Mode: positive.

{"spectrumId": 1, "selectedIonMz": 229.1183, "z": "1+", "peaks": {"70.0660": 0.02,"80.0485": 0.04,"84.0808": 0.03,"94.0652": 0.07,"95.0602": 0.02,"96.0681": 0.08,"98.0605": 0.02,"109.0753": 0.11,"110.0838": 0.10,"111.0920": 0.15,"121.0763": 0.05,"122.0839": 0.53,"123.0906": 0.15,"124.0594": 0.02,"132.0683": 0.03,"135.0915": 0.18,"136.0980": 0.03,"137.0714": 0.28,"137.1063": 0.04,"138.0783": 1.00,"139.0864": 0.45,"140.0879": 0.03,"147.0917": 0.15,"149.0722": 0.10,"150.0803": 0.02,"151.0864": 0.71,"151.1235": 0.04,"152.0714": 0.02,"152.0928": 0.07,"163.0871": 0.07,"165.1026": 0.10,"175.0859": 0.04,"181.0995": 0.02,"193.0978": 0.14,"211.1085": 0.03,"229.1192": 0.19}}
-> Ion C10H17N2O4+, likely [M+H]+ of C10H16N2O4; structure open. Class: Diazines. Retention 29 s.
Annotated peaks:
  94.0652: C6H8N+
  109.0753: C6H9N2+
  111.0920: C6H11N2+
  121.0763: C7H9N2+
  122.0839: C7H10N2+•
  135.0915: C8H11N2+ loss of C2H6O4
  137.0714: C7H9N2O+ loss of C3H8O3
  138.0783: C7H10N2O+•
  139.0864: C7H11N2O+ loss of C3H6O3
  147.0917: C9H11N2+ loss of CH6O4
  151.0864: C8H11N2O+ loss of C2H6O3
  152.0928: C5H14NO4+ loss of C5H3N
  163.0871: C9H11N2O+ loss of CH6O3
  165.1026: C9H13N2O+ loss of CH2O2 + H2O
  175.0859: C10H11N2O+ loss of 3 H2O
  193.0978: C10H13N2O2+ loss of 2 H2O
  229.1192: C10H17N2O4+ (precursor)
Chance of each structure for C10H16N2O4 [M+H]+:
  1-(5,6-dimethylpyrazin-2-yl)butane-1,2,3,4-tetrol, Cc1ncc(C(O)C(O)C(O)CO)nc1C: 20%
  other: 80%

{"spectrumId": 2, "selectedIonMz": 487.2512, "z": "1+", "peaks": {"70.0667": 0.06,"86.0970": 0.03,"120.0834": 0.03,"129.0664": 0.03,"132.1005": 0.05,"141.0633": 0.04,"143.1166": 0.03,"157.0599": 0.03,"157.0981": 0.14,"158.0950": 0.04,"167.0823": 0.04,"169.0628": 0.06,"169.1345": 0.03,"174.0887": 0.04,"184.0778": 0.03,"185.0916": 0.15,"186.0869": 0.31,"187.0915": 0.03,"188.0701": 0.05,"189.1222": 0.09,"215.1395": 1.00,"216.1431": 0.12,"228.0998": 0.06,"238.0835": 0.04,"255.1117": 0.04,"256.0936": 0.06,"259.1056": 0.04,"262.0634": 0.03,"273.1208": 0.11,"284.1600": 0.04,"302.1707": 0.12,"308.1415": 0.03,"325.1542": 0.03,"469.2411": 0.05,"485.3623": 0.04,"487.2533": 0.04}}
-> Ion C20H35N6O8+, likely [M+H]+ of C20H34N6O8; structure open. Retention 79 s.
Annotated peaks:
  157.0981: C7H13N2O2+
  185.0916: C8H13N2O3+
  186.0869: C7H12N3O3+
  188.0701: C11H10NO2+
  215.1395: C10H19N2O3+
  256.0936: C10H14N3O5+
  273.1208: C12H19NO6+•
  284.1600: C13H22N3O4+
  302.1707: C13H24N3O5+
  469.2411: C20H33N6O7+ loss of H2O
  487.2533: C20H35N6O8+ (precursor)
Chance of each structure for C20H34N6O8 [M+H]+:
  CC(N)C(=O)NC(CC(N)=O)C(=O)NC(CO)C(=O)N1CCCC1C(=O)NC(C(=O)O)C(C)C (in silico): 13%
  CC(C)C(NC(=O)C1CCCN1C(=O)C(CO)NC(=O)C(CCC(N)=O)NC(=O)CN)C(=O)O (in silico): 8%
  other: 79%

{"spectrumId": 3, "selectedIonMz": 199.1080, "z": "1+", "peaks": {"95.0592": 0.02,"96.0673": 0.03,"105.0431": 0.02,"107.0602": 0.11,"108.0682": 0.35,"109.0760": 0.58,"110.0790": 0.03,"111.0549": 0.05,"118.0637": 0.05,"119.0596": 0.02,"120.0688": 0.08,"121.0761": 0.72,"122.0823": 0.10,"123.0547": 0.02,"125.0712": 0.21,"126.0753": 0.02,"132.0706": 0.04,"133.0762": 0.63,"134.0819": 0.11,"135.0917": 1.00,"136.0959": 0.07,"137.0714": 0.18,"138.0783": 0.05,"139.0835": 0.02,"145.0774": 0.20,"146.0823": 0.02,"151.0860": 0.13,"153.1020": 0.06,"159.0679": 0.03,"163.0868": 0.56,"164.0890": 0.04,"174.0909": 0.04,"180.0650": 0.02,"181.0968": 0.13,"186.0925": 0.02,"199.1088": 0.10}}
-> Ion C9H15N2O3+, likely [M+H]+ of C9H14N2O3; structure open. Class: Diazines. Retention 28 s.
Annotated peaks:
  107.0602: C6H7N2+ loss of C3H8O3
  108.0682: C6H8N2+•
  109.0760: C6H9N2+ loss of C3H6O3
  111.0549: C5H7N2O+ loss of C4H8O2
  121.0761: C7H9N2+ loss of C2H6O3
  125.0712: C6H9N2O+ loss of C3H6O2
  133.0762: C8H9N2+ loss of CH6O3
  135.0917: C8H11N2+ loss of CH2O2 + H2O
  137.0714: C7H9N2O+ loss of C2H6O2
  151.0860: C8H11N2O+ loss of CH4O2
  153.1020: C8H13N2O+ loss of CH2O2
  163.0868: C9H11N2O+ loss of 2 H2O
  181.0968: C9H13N2O2+ loss of H2O
  199.1088: C9H15N2O3+ (precursor)
Chance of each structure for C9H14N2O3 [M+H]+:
  2-Methyl-3-(2',3',4'-trihydroxybutyl)pyrazine, Cc1nccnc1CC(O)C(O)CO: 36%
  4-(6-methylpyrazin-2-yl)butane-1,2,3-triol, Cc1cncc(CC(O)C(O)CO)n1: 17%
  other: 47%

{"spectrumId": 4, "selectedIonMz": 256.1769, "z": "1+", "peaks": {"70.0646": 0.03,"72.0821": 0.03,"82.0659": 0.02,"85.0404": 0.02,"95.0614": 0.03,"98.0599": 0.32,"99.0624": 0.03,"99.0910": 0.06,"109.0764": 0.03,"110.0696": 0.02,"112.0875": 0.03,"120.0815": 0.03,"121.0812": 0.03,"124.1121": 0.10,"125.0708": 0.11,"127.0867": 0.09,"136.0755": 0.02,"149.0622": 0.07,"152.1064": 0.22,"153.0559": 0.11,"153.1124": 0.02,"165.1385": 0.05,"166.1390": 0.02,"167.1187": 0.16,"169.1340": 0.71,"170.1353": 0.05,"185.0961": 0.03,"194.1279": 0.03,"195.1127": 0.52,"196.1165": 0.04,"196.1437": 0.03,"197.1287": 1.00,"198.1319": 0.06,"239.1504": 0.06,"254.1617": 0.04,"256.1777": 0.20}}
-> Ion C11H22N5O2+, likely [M+H]+ of C11H21N5O2; structure open. Class: Carboxylic acids and derivatives. Retention 27 s.
Annotated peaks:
  98.0599: C5H8NO+
  99.0910: C5H11N2+
  124.1121: C8H14N+
  125.0708: C6H9N2O+
  127.0867: C6H11N2O+
  152.1064: C9H14NO+
  165.1385: C10H17N2+ loss of CH5N3O2
  167.1187: C9H15N2O+ loss of C2H7N3O
  169.1340: C9H17N2O+ loss of C2H5N3O
  195.1127: C10H15N2O2+ loss of CH7N3
  197.1287: C10H17N2O2+ loss of CH5N3
  239.1504: C11H19N4O2+ loss of NH3
  256.1777: C11H22N5O2+ (precursor)
Chance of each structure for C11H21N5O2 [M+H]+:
  CC(C)C1NC(=O)C(CCCNC(=N)N)NC1=O (in silico): 17%
  other: 83%

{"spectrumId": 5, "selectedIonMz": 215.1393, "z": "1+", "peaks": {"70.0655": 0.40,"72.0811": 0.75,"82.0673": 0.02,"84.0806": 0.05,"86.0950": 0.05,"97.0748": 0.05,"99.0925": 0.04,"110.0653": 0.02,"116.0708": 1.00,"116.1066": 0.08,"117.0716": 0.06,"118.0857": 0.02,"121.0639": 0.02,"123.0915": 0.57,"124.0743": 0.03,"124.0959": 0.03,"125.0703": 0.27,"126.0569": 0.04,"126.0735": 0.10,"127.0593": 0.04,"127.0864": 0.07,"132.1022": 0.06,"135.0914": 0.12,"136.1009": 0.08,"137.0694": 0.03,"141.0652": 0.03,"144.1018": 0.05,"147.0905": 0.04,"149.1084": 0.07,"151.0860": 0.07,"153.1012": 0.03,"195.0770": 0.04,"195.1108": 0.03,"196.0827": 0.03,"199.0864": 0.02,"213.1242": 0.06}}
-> Ion C10H19N2O3+, likely [M+H]+ of C10H18N2O3; structure open. Retention 26 s.
Annotated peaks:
  70.0655: C4H8N+
  72.0811: C4H10N+
  84.0806: C5H10N+
  116.0708: C5H10NO2+ loss of C5H9NO
  116.1066: C6H14NO+ loss of C4H5NO2
  123.0915: C7H11N2+ loss of C3H8O3
  125.0703: C6H9N2O+ loss of C4H10O2
  127.0864: C6H11N2O+ loss of C4H8O2
  132.1022: C6H14NO2+ loss of C4H5NO
  135.0914: C8H11N2+ loss of C2H8O3
  144.1018: C7H14NO2+ loss of C3H5NO
  149.1084: C9H13N2+ loss of CH6O3
  151.0860: C8H11N2O+ loss of C2H8O2

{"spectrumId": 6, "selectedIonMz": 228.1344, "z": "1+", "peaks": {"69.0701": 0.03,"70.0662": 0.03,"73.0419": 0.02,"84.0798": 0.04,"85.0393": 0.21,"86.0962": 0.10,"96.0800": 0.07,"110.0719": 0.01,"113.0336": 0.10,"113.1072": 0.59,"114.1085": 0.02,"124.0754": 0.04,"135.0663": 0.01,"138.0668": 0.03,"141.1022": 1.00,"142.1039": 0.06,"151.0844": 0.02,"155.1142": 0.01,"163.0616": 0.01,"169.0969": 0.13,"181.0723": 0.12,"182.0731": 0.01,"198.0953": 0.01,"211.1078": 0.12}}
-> Ion C10H18N3O3+, likely [M+H]+ of C10H17N3O3; structure open. Class: Carboxylic acids and derivatives. Retention 56 s.
Annotated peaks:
  85.0393: C3H5N2O+
  86.0962: C5H12N+
  96.0800: C6H10N+
  113.1072: C6H13N2+
  124.0754: C7H10NO+
  141.1022: C7H13N2O+ loss of C3H5NO2
  169.0969: C8H13N2O2+ loss of C2H5NO
  211.1078: C10H15N2O3+ loss of NH3
Chance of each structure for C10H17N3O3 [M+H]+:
  Cordycedipeptide A, CCC(C)C1NC(=O)C(CC(N)=O)NC1=O: 38%
  CC(C)CC1NC(=O)C(CC(N)=O)NC1=O: 18%
  other: 44%

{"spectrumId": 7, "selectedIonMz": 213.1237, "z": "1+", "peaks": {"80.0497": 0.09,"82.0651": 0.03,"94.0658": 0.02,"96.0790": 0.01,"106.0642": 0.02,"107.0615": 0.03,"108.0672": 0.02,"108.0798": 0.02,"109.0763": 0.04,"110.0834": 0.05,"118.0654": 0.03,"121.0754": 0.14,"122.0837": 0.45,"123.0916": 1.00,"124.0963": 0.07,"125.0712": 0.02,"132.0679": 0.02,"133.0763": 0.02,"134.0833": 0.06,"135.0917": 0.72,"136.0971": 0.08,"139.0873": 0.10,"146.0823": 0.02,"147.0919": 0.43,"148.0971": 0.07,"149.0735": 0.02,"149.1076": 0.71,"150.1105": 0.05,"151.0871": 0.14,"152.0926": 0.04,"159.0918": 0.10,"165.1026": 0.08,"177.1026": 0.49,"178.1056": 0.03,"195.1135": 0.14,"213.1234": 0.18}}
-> Ion C10H17N2O3+, likely [M+H]+ of C10H16N2O3; structure open. Class: Diazines. Retention 62 s.
Annotated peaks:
  80.0497: C5H6N+
  121.0754: C7H9N2+ loss of C3H8O3
  122.0837: C7H10N2+•
  123.0916: C7H11N2+ loss of C3H6O3
  135.0917: C8H11N2+ loss of C2H6O3
  139.0873: C7H11N2O+ loss of C3H6O2
  147.0919: C9H11N2+ loss of CH6O3
  149.1076: C9H13N2+ loss of CH2O2 + H2O
  151.0871: C8H11N2O+ loss of C2H6O2
  159.0918: C10H11N2+ loss of 3 H2O
  165.1026: C9H13N2O+ loss of CH4O2
  177.1026: C10H13N2O+ loss of 2 H2O
  195.1135: C10H15N2O2+ loss of H2O
  213.1234: C10H17N2O3+ (precursor)
Chance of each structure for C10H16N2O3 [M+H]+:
  4-(5,6-dimethylpyrazin-2-yl)butane-1,2,3-triol, Cc1ncc(CC(O)C(O)CO)nc1C: 13%
  Cc1cnc(C)c(CC(O)C(O)CO)n1 (in silico): 6%
  Cc1cnc(CC(O)C(O)CO)c(C)n1 (in silico): 3%
  other: 78%

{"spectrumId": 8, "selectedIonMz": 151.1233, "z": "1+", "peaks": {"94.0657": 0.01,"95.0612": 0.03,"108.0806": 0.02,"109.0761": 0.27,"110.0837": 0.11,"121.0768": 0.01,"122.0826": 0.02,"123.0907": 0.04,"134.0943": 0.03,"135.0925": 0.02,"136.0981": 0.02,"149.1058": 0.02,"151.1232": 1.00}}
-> The ion is C9H15N2+. Retention 66 s.
Annotated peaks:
  94.0657: C6H8N+ loss of C3H7N
  95.0612: C5H7N2+ loss of C4H8
  108.0806: C7H10N+ loss of C2H5N
  109.0761: C6H9N2+ loss of C3H6
  121.0768: C7H9N2+ loss of C2H6
  135.0925: C8H11N2+ loss of CH4
  151.1232: C9H15N2+ (precursor)

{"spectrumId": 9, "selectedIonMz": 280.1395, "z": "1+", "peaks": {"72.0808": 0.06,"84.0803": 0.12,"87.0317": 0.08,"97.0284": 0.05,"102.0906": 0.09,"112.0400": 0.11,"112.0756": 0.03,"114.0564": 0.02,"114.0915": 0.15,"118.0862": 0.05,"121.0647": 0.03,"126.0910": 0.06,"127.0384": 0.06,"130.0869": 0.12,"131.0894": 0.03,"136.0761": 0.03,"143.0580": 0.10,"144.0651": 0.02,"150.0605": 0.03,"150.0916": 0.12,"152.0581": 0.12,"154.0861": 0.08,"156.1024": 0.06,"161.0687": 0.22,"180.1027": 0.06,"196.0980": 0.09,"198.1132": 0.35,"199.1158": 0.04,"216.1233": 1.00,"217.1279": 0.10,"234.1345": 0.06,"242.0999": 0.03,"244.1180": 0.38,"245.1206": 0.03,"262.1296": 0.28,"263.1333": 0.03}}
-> Ion C11H22NO7+, likely [M+H]+ of C11H21NO7; structure open. Class: Carboxylic acids and derivatives. Retention 20 s.
Annotated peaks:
  72.0808: C4H10N+
  84.0803: C5H10N+
  97.0284: C5H5O2+
  102.0906: C5H12NO+
  112.0400: C5H6NO2+
  114.0915: C6H12NO+
  118.0862: C5H12NO2+
  126.0910: C7H12NO+
  127.0384: C6H7O3+
  130.0869: C6H12NO2+
  150.0916: C9H12NO+
  154.0861: C8H12NO2+
  156.1024: C8H14NO2+
  180.1027: C10H14NO2+
  198.1132: C10H16NO3+ loss of CH6O4
  216.1233: C10H18NO4+ loss of CH2O2 + H2O
  234.1345: C10H20NO5+ loss of CH2O2
  244.1180: C11H18NO5+ loss of 2 H2O
  262.1296: C11H20NO6+ loss of H2O
Chance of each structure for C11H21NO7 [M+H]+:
  CC(C)C(NCC(=O)C(O)C(O)C(O)CO)C(=O)O: 22%
  N-(1-Deoxy-1-fructosyl)valine, CC(C)C(NCC1(O)OC(CO)C(O)C1O)C(=O)O: 20%
  N-(1-deoxy-fructopyranos-1-yl)-valine betaine, CC(C)C(NCC1(O)OCC(O)C(O)C1O)C(=O)O: 19%
  CC(C)C(NC(C=O)C(O)C(O)C(O)CO)C(=O)O: 8%
  other: 31%

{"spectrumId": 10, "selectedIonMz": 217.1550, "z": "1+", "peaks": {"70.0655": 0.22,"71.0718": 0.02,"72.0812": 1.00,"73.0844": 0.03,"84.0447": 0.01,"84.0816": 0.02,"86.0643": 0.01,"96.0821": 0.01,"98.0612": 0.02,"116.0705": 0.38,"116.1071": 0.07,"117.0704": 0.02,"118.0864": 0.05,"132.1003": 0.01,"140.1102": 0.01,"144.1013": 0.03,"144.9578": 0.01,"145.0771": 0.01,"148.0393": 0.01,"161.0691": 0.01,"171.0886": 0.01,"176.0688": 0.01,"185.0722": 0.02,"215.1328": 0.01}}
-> Ion C10H21N2O3+, likely [M+H]+ of C10H20N2O3; structure open. Class: Carboxylic acids and derivatives. Retention 27 s.
Annotated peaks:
  70.0655: C4H8N+
  72.0812: C4H10N+
  116.0705: C5H10NO2+
  116.1071: C6H14NO+
  118.0864: C5H12NO2+ loss of C5H9NO
Chance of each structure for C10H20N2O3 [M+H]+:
  Valylvaline, CC(C)C(N)C(=O)NC(C(=O)O)C(C)C: 16%
  other: 84%

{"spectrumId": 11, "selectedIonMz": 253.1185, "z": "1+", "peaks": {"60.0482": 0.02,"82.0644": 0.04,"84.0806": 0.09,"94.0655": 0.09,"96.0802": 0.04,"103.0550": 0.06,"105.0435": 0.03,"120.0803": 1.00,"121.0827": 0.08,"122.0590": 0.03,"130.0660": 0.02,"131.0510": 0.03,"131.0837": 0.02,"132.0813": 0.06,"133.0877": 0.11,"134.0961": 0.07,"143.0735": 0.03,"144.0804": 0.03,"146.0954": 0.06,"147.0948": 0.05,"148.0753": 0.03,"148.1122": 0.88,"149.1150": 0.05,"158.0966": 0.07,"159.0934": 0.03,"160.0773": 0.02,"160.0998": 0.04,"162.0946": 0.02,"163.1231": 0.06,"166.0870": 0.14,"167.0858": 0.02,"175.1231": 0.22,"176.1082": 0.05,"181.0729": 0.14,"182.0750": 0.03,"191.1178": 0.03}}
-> Ion formula probably C12H17N2O4+. Retention 66 s.
Annotated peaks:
  84.0806: C5H10N+
  94.0655: C6H8N+
  96.0802: C6H10N+
  103.0550: C8H7+
  120.0803: C8H10N+
  132.0813: C9H10N+
  134.0961: C9H12N+
  148.1122: C10H14N+
  158.0966: C11H12N+ loss of CH5NO4
  163.1231: C10H15N2+ loss of C2H2O4
  166.0870: C9H12NO2+ loss of C3H5NO2
  175.1231: C11H15N2+ loss of CH2O4
  181.0729: C9H11NO3+•

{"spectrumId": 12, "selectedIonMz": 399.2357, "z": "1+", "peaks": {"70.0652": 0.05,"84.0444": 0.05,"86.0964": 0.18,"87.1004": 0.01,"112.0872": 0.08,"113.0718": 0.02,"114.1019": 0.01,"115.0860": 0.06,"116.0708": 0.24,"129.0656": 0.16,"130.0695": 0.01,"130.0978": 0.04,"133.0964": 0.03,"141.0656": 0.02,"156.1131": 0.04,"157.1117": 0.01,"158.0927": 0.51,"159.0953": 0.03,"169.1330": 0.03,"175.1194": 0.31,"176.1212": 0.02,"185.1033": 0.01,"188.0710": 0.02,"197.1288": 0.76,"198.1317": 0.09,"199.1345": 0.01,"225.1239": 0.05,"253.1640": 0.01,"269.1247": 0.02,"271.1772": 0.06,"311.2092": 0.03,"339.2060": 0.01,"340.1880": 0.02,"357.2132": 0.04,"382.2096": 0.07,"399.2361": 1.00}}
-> [M+H]+ of C17H30N6O5: Pyroglutamylisoleucylarginine, CCC(C)C(NC(=O)C1CCC(=O)N1)C(=O)NC(CCCN=C(N)N)C(=O)O, or an isomer much like it. Class: Polypeptides. Retention 75 s.
Annotated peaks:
  70.0652: C4H8N+
  84.0444: C4H6NO+
  86.0964: C5H12N+
  112.0872: C5H10N3+
  115.0860: C5H11N2O+
  116.0708: C5H10NO2+
  129.0656: C5H9N2O2+
  130.0978: C5H12N3O+
  156.1131: C7H14N3O+
  158.0927: C6H12N3O2+
  175.1194: C6H15N4O2+
  197.1288: C10H17N2O2+
  225.1239: C11H17N2O3+
  271.1772: C12H23N4O3+
  357.2132: C16H29N4O5+ loss of CH2N2
  382.2096: C17H28N5O5+ loss of NH3
  399.2361: C17H31N6O5+ (precursor)
Chance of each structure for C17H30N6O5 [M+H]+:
  CC(C)CC(NC(=O)C1CCC(=O)N1)C(=O)NC(CCCN=C(N)N)C(=O)O: 30%
  Pyroglutamylisoleucylarginine, CCC(C)C(NC(=O)C1CCC(=O)N1)C(=O)NC(CCCN=C(N)N)C(=O)O: 12%
  other: 58%

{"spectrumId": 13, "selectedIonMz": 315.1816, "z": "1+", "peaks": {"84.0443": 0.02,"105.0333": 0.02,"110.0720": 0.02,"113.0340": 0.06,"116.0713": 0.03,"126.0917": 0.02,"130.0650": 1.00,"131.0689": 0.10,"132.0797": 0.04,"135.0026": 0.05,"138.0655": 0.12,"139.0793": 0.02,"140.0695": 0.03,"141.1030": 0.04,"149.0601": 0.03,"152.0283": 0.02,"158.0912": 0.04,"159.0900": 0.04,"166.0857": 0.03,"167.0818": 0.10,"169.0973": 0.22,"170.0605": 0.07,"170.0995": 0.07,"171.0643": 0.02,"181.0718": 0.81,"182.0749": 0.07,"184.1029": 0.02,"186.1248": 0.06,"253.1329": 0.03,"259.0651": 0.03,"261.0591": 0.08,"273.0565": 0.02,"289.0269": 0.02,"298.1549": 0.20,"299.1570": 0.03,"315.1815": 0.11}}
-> Ion C17H23N4O2+, likely [M+H]+ of C17H22N4O2; structure open. Retention 65 s.
Annotated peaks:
  113.0340: C4H5N2O2+
  130.0650: C9H8N+
  138.0655: C6H8N3O+
  167.0818: C8H11N2O2+
  169.0973: C8H13N2O2+
  170.0605: C11H8NO+
  181.0718: C7H9N4O2+
  186.1248: C8H16N3O2+
  298.1549: C17H20N3O2+ loss of NH3
  315.1815: C17H23N4O2+ (precursor)

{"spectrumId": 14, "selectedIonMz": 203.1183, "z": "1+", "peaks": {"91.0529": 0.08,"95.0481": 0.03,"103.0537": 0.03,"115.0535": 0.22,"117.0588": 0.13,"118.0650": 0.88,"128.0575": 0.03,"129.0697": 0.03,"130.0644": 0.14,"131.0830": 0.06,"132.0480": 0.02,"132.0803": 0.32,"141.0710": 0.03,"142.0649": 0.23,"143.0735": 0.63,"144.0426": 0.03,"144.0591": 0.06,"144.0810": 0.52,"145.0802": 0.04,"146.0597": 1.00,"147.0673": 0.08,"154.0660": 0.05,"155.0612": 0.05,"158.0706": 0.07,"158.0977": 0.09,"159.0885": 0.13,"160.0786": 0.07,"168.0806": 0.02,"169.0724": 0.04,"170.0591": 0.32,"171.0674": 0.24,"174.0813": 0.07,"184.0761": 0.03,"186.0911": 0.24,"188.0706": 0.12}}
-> The ion is C12H15N2O+. Class: Indoles and derivatives. Retention 71 s.
Annotated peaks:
  115.0535: C9H7+ loss of C3H8N2O
  118.0650: C8H8N+ loss of C4H7NO
  130.0644: C9H8N+ loss of C3H7NO
  132.0803: C9H10N+ loss of C3H5NO
  142.0649: C10H8N+ loss of C2H7NO
  143.0735: C10H9N+•
  144.0810: C10H10N+ loss of C2H5NO
  146.0597: C9H8NO+ loss of C3H7N
  154.0660: C11H8N+ loss of CH7NO
  155.0612: C10H7N2+ loss of C2H8O
  171.0674: C11H9NO+•
  186.0911: C12H12NO+ loss of NH3
Chance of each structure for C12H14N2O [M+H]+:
  3-amino-4-(1H-indol-3-yl)but-1-en-2-ol, C=C(O)C(N)Cc1c[nH]c2ccccc12: 30%
  other: 70%

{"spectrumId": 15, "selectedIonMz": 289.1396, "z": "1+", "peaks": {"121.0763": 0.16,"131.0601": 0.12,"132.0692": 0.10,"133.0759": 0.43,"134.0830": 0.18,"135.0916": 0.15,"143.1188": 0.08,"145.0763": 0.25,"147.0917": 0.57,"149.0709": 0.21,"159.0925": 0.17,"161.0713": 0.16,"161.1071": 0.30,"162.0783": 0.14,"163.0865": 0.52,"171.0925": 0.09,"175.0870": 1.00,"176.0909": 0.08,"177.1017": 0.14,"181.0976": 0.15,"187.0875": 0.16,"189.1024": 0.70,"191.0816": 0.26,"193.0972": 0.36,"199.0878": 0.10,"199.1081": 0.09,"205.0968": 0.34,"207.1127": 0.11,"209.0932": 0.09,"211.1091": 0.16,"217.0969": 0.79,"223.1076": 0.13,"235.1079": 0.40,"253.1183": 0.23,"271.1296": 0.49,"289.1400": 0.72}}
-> Ion C12H21N2O6+, likely [M+H]+ of C12H20N2O6; structure open. Class: Diazines. Retention 21 s.
Annotated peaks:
  121.0763: C7H9N2+
  131.0601: C8H7N2+
  132.0692: C8H8N2+•
  133.0759: C8H9N2+
  134.0830: C8H10N2+•
  135.0916: C8H11N2+
  143.1188: C7H15N2O+
  145.0763: C9H9N2+
  147.0917: C9H11N2+
  149.0709: C8H9N2O+
  159.0925: C10H11N2+
  161.0713: C9H9N2O+
  161.1071: C10H13N2+
  162.0783: C9H10N2O+•
  163.0865: C9H11N2O+
  171.0925: C11H11N2+
  175.0870: C10H11N2O+
  177.1017: C10H13N2O+
  181.0976: C9H13N2O2+
  187.0875: C11H11N2O+
  189.1024: C11H13N2O+
  191.0816: C10H11N2O2+ loss of C2H10O4
  193.0972: C10H13N2O2+ loss of C2H8O4
  199.0878: C12H11N2O+ loss of H10O5
  199.1081: C9H15N2O3+ loss of C3H6O3
  205.0968: C11H13N2O2+ loss of CH8O4
  207.1127: C11H15N2O2+ loss of CH6O4
  209.0932: C10H13N2O3+ loss of C2H8O3
  217.0969: C12H13N2O2+ loss of H8O4
  223.1076: C11H15N2O3+ loss of CH6O3
  235.1079: C12H15N2O3+ loss of 3 H2O
  253.1183: C12H17N2O4+ loss of 2 H2O
  271.1296: C12H19N2O5+ loss of H2O
  289.1400: C12H21N2O6+ (precursor)
Chance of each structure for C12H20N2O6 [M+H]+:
  4-[6-(2,3,4-trihydroxybutyl)pyrazin-2-yl]butane-1,2,3-triol, OCC(O)C(O)Cc1cncc(CC(O)C(O)CO)n1: 9%
  4-[5-(2,3,4-trihydroxybutyl)pyrazin-2-yl]butane-1,2,3-triol, OCC(O)C(O)Cc1cnc(CC(O)C(O)CO)cn1 (in silico): 6%
  other: 85%

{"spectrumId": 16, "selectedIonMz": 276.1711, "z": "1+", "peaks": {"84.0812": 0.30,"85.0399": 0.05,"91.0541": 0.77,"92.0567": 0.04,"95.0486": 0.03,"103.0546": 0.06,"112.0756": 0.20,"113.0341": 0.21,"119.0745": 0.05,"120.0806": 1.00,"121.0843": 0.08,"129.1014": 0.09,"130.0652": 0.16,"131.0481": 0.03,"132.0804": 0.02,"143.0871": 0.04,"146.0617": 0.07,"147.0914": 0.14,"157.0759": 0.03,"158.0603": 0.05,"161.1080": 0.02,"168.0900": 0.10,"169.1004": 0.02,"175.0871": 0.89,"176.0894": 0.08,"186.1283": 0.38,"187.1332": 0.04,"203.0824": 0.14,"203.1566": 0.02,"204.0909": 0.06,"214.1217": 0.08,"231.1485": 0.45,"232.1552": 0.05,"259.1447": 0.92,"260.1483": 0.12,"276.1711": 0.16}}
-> The ion is C15H22N3O2+. Class: Carboxylic acids and derivatives. Retention 55 s.
Annotated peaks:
  84.0812: C5H10N+
  85.0399: C3H5N2O+
  91.0541: C7H7+
  103.0546: C8H7+
  112.0756: C6H10NO+
  113.0341: C4H5N2O2+
  120.0806: C8H10N+
  129.1014: C6H13N2O+
  130.0652: C9H8N+
  147.0914: C9H11N2+
  158.0603: C10H8NO+
  175.0871: C10H11N2O+
  186.1283: C13H16N+ loss of C2H6N2O2
  203.0824: C11H11N2O2+ loss of C4H11N
  231.1485: C14H19N2O+ loss of CH3NO
  259.1447: C15H19N2O2+ loss of NH3
  276.1711: C15H22N3O2+ (precursor)
Chance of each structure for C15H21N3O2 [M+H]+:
  3-(4-aminobutyl)-6-benzylpiperazine-2,5-dione, NCCCCC1NC(=O)C(Cc2ccccc2)NC1=O: 41%
  other: 59%

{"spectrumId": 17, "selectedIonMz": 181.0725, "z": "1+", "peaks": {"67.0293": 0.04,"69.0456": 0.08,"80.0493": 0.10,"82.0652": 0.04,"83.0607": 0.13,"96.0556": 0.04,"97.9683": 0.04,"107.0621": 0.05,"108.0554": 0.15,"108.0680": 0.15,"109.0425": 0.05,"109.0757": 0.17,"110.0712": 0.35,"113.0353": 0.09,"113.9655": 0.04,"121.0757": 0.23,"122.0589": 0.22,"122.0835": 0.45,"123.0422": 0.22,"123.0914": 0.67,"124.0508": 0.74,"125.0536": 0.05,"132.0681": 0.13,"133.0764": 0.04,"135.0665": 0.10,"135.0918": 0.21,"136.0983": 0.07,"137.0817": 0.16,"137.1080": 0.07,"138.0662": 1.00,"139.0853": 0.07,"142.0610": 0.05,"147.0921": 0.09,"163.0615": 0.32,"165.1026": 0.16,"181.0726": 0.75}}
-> Ion C7H9N4O2+, likely [M+H]+ of C7H8N4O2; structure open. Retention 80 s.
Annotated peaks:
  69.0456: C3H5N2+
  80.0493: C5H6N+
  83.0607: C4H7N2+ loss of C3H2N2O2
  108.0554: C5H6N3+ loss of C2H3NO2
  108.0680: C6H8N2+•
  109.0757: C6H9N2+ loss of CN2O2
  110.0712: C5H8N3+ loss of C2HNO2
  113.0353: C4H5N2O2+ loss of C3H4N2
  122.0589: C5H6N4+•
  123.0422: C5H5N3O+•
  124.0508: C5H6N3O+ loss of C2H3NO
  135.0665: C6H7N4+ loss of CH2O2
  137.0817: C6H9N4+ loss of CO2
  138.0662: C6H8N3O+ loss of HNCO
  142.0610: C5H8N3O2+ loss of C2HN
  163.0615: C7H7N4O+ loss of H2O
  181.0726: C7H9N4O2+ (precursor)
Chance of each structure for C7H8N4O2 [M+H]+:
  Theobromine, Cn1cnc2c1c(=O)[nH]c(=O)n2C: 11%
  1,7-dimethyl-9H-purine-6,8-dione, Cn1cnc2[nH]c(=O)n(C)c2c1=O: 4%
  3,7-dimethyl-9H-purine-6,8-dione, Cn1cnc(=O)c2c1[nH]c(=O)n2C: 4%
  other: 81%

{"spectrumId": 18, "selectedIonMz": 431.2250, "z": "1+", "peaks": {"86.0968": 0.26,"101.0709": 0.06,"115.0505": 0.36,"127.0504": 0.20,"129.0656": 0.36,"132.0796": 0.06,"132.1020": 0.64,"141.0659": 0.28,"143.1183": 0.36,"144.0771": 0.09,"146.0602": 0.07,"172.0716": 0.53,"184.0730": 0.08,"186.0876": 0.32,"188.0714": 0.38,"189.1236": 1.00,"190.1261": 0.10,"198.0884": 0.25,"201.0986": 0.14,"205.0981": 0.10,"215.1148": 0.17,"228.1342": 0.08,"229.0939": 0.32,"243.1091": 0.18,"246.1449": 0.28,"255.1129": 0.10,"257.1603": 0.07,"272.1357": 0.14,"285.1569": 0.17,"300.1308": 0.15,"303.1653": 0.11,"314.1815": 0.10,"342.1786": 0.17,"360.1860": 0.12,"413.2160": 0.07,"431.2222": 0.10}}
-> Ion C17H31N6O7+, likely [M+H]+ of C17H30N6O7; structure open. Class: Polypeptides. Retention 74 s.
Annotated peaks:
  86.0968: C5H12N+
  101.0709: C4H9N2O+
  115.0505: C4H7N2O2+
  127.0504: C5H7N2O2+
  129.0656: C5H9N2O2+
  132.1020: C6H14NO2+
  141.0659: C6H9N2O2+
  143.1183: C7H15N2O+
  144.0771: C5H10N3O2+
  146.0602: C9H8NO+
  172.0716: C6H10N3O3+
  186.0876: C7H12N3O3+
  188.0714: C11H10NO2+
  189.1236: C8H17N2O3+
  198.0884: C8H12N3O3+
  201.0986: C7H13N4O3+
  205.0981: C11H13N2O2+
  215.1148: C8H15N4O3+
  228.1342: C10H18N3O3+
  229.0939: C8H13N4O4+
  243.1091: C9H15N4O4+
  246.1449: C10H20N3O4+
  255.1129: C15H15N2O2+
  257.1603: C11H21N4O3+
  272.1357: C10H18N5O4+
  285.1569: C12H21N4O4+
  300.1308: C11H18N5O5+
  314.1815: C13H24N5O4+
  413.2160: C17H29N6O6+ loss of H2O
  431.2222: C17H31N6O7+ (precursor)
Chance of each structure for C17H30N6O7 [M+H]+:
  CC(C)CC(NC(=O)CNC(=O)CNC(=O)CNC(=O)CNC(=O)C(C)N)C(=O)O (in silico): 15%
  other: 85%

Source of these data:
Source given for the study: food metagenome
Instrument: maXis
Preparation in this study: Foods extracted in ethanol; C18 reversed-phase UHPLC on a Bruker maXis Impact, positive polarity LC-MS/MS.
Extract: ethanol
Dose: 1x dilution
Method: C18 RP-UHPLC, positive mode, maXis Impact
Material: food
Data set: FOOD Project - Plate 1
